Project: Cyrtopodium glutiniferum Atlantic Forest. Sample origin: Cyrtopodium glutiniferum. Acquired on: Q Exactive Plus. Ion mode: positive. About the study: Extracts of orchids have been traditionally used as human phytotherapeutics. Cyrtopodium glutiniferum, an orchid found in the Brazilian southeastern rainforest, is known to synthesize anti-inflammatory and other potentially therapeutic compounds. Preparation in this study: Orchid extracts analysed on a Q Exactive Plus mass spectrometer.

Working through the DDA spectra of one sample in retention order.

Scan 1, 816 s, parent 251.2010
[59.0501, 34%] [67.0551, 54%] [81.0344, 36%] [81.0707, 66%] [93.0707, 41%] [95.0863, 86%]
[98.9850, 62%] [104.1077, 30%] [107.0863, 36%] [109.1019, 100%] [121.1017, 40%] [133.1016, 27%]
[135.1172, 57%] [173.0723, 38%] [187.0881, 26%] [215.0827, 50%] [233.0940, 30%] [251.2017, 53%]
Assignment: The ion is C16H27O2+.
Peak formulas, by exact mass: 59.0501: C3H7O+; 67.0551: C5H7+; 81.0344: C5H5O+; 81.0707: C6H9+; 93.0707: C7H9+; 95.0863: C7H11+; 107.0863: C8H11+; 109.1019: C8H13+; 121.1017: C9H13+; 133.1016: C10H13+; 135.1172: C10H15+; 251.2017: C16H27O2+ precursor

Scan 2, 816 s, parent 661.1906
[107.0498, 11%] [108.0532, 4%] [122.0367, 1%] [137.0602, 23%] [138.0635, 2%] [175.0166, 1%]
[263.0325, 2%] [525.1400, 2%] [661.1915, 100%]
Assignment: Unassigned.

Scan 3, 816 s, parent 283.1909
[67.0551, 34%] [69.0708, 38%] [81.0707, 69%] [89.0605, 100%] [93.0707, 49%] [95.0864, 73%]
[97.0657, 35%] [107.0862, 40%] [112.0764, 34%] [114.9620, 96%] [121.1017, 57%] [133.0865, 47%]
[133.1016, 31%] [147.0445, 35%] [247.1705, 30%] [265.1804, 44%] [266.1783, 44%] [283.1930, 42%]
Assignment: The ion is C16H27O4+.
Peak formulas, by exact mass: 67.0551: C5H7+; 69.0708: C5H9+; 81.0707: C6H9+; 93.0707: C7H9+; 95.0864: C7H11+; 97.0657: C6H9O+; 107.0862: C8H11+; 121.1017: C9H13+; 133.1016: C10H13+; 147.0445: C9H7O2+; 247.1705: C16H23O2+; 265.1804: C16H25O3+; 283.1930: C16H27O4+ precursor
